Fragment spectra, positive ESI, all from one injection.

{"id": 1, "precursor": 377.3257, "charge": "1+", "productMz": [85.1000,89.0594,107.0689,120.0809,133.0853,141.1737,143.0728,172.1375,177.1107,183.2092,195.1215,196.1232,227.2436,253.1972,255.2316,289.2849,333.2986,375.2533,377.3240], "rel": [9,96,5,5,83,5,5,5,17,13,100,10,4,4,8,4,4,5,76], "annotation": ["C6H13+","","C4H11O3+","","","","","","","C13H27+","C8H19O5+","","","","","","C19H41O4+ loss of C2H4O","","C21H45O5+ precursor"]}
Assignment: Ion C21H45O5+, likely [M+H]+ of C21H44O5; structure open. Confidence 0.95. Retention time: 417 s.
Structure candidates for C21H44O5 [M+H]+, most likely first: 2-[2-[2-(2-tridecoxyethoxy)ethoxy]ethoxy]ethanol, CCCCCCCCCCCCCOCCOCCOCCOCCO (43%); 2-[2-[2-[2-(11-methyldodecoxy)ethoxy]ethoxy]ethoxy]ethanol, CC(C)CCCCCCCCCCOCCOCCOCCOCCO (5%); other (52%)

{"id": 2, "precursor": 554.5128, "charge": "1+", "productMz": [76.0403,79.0562,81.0619,124.0887,252.2706,253.2714,264.2678,265.2738,282.2781,283.2794,292.2959,299.3174,312.2497,506.4821,506.5193,518.4935,519.4977,536.5020,537.5088,551.2643,551.6330,552.3575], "rel": [4,7,4,11,20,5,100,17,15,7,5,4,5,6,4,31,9,68,13,5,6,4], "annotation": ["","","","","","","C18H34N+","","C18H36NO+","","","","","","","","","C34H66NO3+ loss of H2O","","","",""]}
Assignment: Ion C34H68NO4+, likely [M+H]+ of C34H67NO4; structure open. Confidence 0.95. Retention time: 571 s.

{"id": 3, "precursor": 353.1928, "charge": "1+", "productMz": [81.0675,93.0744,95.0857,96.0878,99.0801,109.1002,151.1475,177.1643,181.0945,185.0794,211.1638,218.9956,233.1508,291.1550,291.2062,293.1736,294.1757,295.2386,331.1855,351.2122,351.2993,353.1922], "rel": [2,1,3,1,1,1,3,1,1,1,1,1,2,1,1,14,2,1,1,4,1,100], "annotation": ["","","C7H11+","","C6H11O+","C8H13+","C11H19+","","","C9H13O4+","","","C13H22NaO2+","C15H24NaO4+ loss of C2H6O2","","C17H25O4+ loss of H5NaO2","","","","","","C17H30NaO6+ precursor"]}
Assignment: Ion C17H30NaO6+, likely [M+Na]+ of C17H30O6; structure open. Confidence 0.96. Retention time: 332 s.
Structure candidates for C17H30O6 [M+Na]+, most likely first: (3,7-diacetyloxy-2,8-dimethylnonan-5-yl) acetate, CC(=O)OC(CC(OC(C)=O)C(C)C)CC(OC(C)=O)C(C)C (11%); 2,2-bis(acetyloxymethyl)nonyl acetate, CCCCCCCC(COC(C)=O)(COC(C)=O)COC(C)=O (11%); other (78%)

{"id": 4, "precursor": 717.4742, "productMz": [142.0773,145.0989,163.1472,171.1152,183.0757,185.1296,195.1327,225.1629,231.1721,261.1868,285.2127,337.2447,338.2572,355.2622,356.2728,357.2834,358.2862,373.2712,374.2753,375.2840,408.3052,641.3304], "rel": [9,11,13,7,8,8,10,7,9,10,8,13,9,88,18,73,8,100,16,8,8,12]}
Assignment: No confident match or formula. Retention time: 322 s.

{"id": 5, "precursor": 404.3160, "charge": "1+", "productMz": [120.0806,121.0839,149.0589,166.0852,167.0871,283.2632,284.2678,404.3157], "rel": [64,5,4,100,7,41,11,14], "annotation": ["C8H10N+","","C9H9O2+","C9H12NO2+","","","","C25H42NO3+ precursor"]}
Assignment: Phe-C16:0, C25H41NO3, [M+H]+, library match (level 2). SMILES CCCCCCCCCCCCCCCC(=O)NC(Cc1ccccc1)C(=O)O Chain, branch and double-bond positions are not determined. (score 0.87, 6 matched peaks). Retention time: 448 s.

{"id": 6, "precursor": 223.1073, "charge": "1+", "productMz": [118.0400,118.0620,120.0804,121.0823,131.0501,148.9756,149.0591,159.9682,165.0547,166.0851,167.0865,169.0294,177.0723,177.1019,177.9474,195.9648,200.0006,205.1913,207.9553,212.9434,223.1085], "rel": [5,7,99,12,5,4,6,7,4,100,20,8,5,44,4,5,5,11,5,6,49], "annotation": ["","","C8H10N+ phenylalanine immonium","","","","C9H9O2+ loss of C2H6N2O","","C9H9O3+ loss of C2H6N2","C9H12NO2+ loss of C2H3NO","","","","C10H13N2O+ loss of CH2O2","","","","","","","C11H15N2O3+ precursor"]}
Assignment: C11H14N2O3, seen as [M+H]+. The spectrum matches Glycyl-L-phenylalanine, NCC(=O)NC(Cc1ccccc1)C(=O)O (MSI level 2). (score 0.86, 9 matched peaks). Retention time: 94 s.

{"id": 7, "precursor": 597.4576, "charge": "1+", "productMz": [85.1008,89.0590,113.1330,133.0855,177.1121,221.1380,227.2356,255.2311,256.2356,271.2602,315.2918,415.2529,581.4185,582.4330,595.3453,597.4572], "rel": [6,40,5,28,24,7,4,100,15,14,8,9,12,7,7,43], "annotation": ["C6H13+","C4H9O2+","","C6H13O3+","C8H17O4+","C10H21O5+","C15H31O+","C16H31O2+","","","","C18H39O10+","","","","C31H65O10+ precursor"]}
Assignment: Ion C31H65O10+, likely [M+H]+ of C31H64O10; structure open. Confidence 0.90. Retention time: 411 s.
Structure candidates for C31H64O10 [M+H]+, most likely first: CCCCCCCCCCCCCOCCOCCOCCOCCOCCOCCOCCOCCOCCO (32%); CC(C)CCCCCCCCCCOCCOCCOCCOCCOCCOCCOCCOCCOCCO (5%); CCCCCCCCCCC(C)COCCOCCOCCOCCOCCOCCOCCOCCOCCO (4%); other (59%)

{"id": 8, "precursor": 489.4139, "charge": "1+", "productMz": [109.0997,123.1141,127.1077,149.1262,297.2784,311.2929,312.2951,331.3420,338.7374,339.3247,340.1933,340.3326,403.4123,437.4508,441.4169,441.4433,487.3572,489.4139], "rel": [7,5,4,7,5,5,4,5,5,100,4,34,5,8,4,5,21,4], "annotation": ["C8H13+","","","","C19H37O2+","C20H39O2+","","","","C22H43O2+","","","","","","","","C28H57O6+ precursor"]}
Assignment: Ion C28H57O6+, likely [M+H]+ of C28H56O6; structure open. Likely class: Fatty Acyls. Confidence 0.93. Retention time: 520 s.
Structure candidates for C28H56O6 [M+H]+, most likely first: CCCCCCCCCCCCCCCCCCCC(=O)OCCOCCOCCOCCO (in silico) (14%); CCCCCCCCC=CCCCCCCCCOCCOCCOCCOCCOCCO (3%); other (83%)

{"id": 9, "precursor": 378.2995, "charge": "1+", "productMz": [81.0704,85.1007,95.0849,115.0530,117.0871,118.0851,121.0994,133.0853,135.1157,149.1322,173.1306,195.1205,203.1809,222.9408,233.1761,239.1443,261.2211,265.0473,270.1974,332.2837,355.7246,376.3157], "rel": [5,5,4,7,6,100,5,4,4,19,6,19,5,4,4,6,10,5,5,9,7,4], "annotation": ["C6H9+","C6H13+","C7H11+","C9H7+","","C5H12NO2+","","","C10H15+","C11H17+","","","","","","","C18H29O+","","","","",""]}
Assignment: Ion formula C23H40NO3+; adduct and structure open. Confidence 0.99. Retention time: 402 s.

{"id": 10, "precursor": 435.3676, "charge": "1+", "productMz": [83.0856,85.1011,89.0589,90.0644,98.9838,111.1138,117.0892,127.1498,133.0861,134.0937,141.1618,151.0951,177.1108,197.2308,198.2295,221.1452,239.1477,285.2767,377.2673,391.3400,433.2949,435.3681], "rel": [4,11,94,4,27,5,5,5,63,4,6,13,28,4,5,5,55,18,7,6,5,100], "annotation": ["C6H11+","C6H13+","","","","","","","","","","C6H15O4+","","","","","C10H23O6+","C18H37O2+","","C22H47O5+ loss of C2H4O","","C24H51O6+ precursor"]}
Assignment: Ion C24H51O6+, likely [M+H]+ of C24H50O6; structure open. Confidence 0.96. Retention time: 436 s.
Structure candidates for C24H50O6 [M+H]+, most likely first: CCCCCCCCCCCCCCOCCOCCOCCOCCOCCO (47%); other (53%)

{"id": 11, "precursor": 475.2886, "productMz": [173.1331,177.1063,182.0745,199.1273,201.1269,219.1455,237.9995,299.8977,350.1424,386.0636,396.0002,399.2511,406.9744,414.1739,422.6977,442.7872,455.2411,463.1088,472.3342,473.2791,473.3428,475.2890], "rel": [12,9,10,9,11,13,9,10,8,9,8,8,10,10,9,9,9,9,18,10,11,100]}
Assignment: No confident match or formula. Retention time: 276 s.

{"id": 12, "precursor": 446.3263, "charge": "1+", "productMz": [109.0995,120.0798,121.0828,165.0917,166.0854,167.0883,299.2594,400.3208,401.3215,428.3196,443.3451,444.3334,446.3272], "rel": [8,100,13,5,60,8,8,27,14,11,11,18,62], "annotation": ["","C8H10N+","","","C9H12NO2+","","","C26H42NO2+ loss of CH2O2","","","","","C27H44NO4+ precursor"]}
Assignment: Ion formula C27H44NO4+; adduct and structure open. Confidence 0.99. Retention time: 400 s.

{"id": 13, "precursor": 688.5208, "charge": "1+", "productMz": [85.1019,87.0413,89.0591,90.0622,117.0901,133.0852,169.1949,175.0974,177.1138,213.2160,221.1377,242.2861,257.2438,265.1602,291.2351,301.2719,503.3087,627.4605,671.4918,672.4871,685.4193,688.5210], "rel": [8,2,32,2,3,22,4,2,9,3,4,2,4,4,2,2,2,3,15,5,2,100], "annotation": ["","","C4H9O2+","","C6H13O2+","C6H13O3+","C12H25+","","C11H15NO+•","","C10H21O5+","","","","","C18H37O3+","","","C34H71O12+ loss of NH3","C33H70NO12+ loss of CH4","","C34H74NO12+ precursor"]}
Assignment: Ion formula C34H74NO12+; adduct and structure open. Confidence 0.95. Retention time: 391 s.

{"id": 14, "precursor": 301.1645, "charge": "1+", "productMz": [79.0534,83.0327,88.0384,93.0709,94.0723,119.0895,121.1010,122.1042,123.0786,149.1224,155.0891,155.9777,159.0532,163.1397,175.0292,175.1133,181.1212,204.1751,226.2143,241.1439,260.1147,301.1684], "rel": [36,6,6,39,6,10,100,18,7,6,6,5,8,6,7,9,16,6,7,8,6,7], "annotation": ["C6H7+","","","","","","C9H13+","","","","","","","","","","C11H17O2+","","","","",""]}
Assignment: Ion formula C15H25O6+; adduct and structure open. Confidence 0.95. Retention time: 274 s.

{"id": 15, "precursor": 370.3314, "charge": "1+", "productMz": [86.0959,132.1015,133.1043,324.3278,370.3295], "rel": [73,100,5,8,26], "annotation": ["C5H12N+","C6H14NO2+","","","C22H44NO3+ precursor"]}
Assignment: Ion C22H44NO3+, likely [M+H]+ of C22H43NO3; structure open. Confidence 0.98. Retention time: 449 s.
Structure candidates for C22H43NO3 [M+H]+, most likely first: Leu-C16:0, CCCCCCCCCCCCCCCC(=O)NC(CC(C)C)C(=O)O (30%); N-Palmitoyl isoleucine, CCCCCCCCCCCCCCCC(=O)NC(C(=O)O)C(C)CC (9%); other (61%)

{"id": 16, "precursor": 550.2853, "charge": "1+", "productMz": [89.0593,115.0564,117.0682,119.0839,131.0871,145.1010,173.1319,191.0070,191.1424,193.0479,213.1613,231.1802,233.1544,353.1992,385.0950,386.0985,410.2253,431.2058,473.2446,474.2363,533.1034,548.3083], "rel": [8,7,21,9,11,18,100,6,11,12,8,13,54,10,12,10,8,8,28,11,7,7], "annotation": ["C4H9O2+","","","","","C11H13+","C13H17+","","C13H19O+","C10H9O4+","","","","","","","","C24H31O7+","","","",""]}
Assignment: Ion formula C25H44NO12+; adduct and structure open. Confidence 0.91. Retention time: 302 s.

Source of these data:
Sample origin: Homo sapiens
MS platform: maXis
Study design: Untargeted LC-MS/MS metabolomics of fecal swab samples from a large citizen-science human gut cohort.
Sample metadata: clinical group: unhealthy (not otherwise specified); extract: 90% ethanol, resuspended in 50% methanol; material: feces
Data set: AmericanGut3K dataset
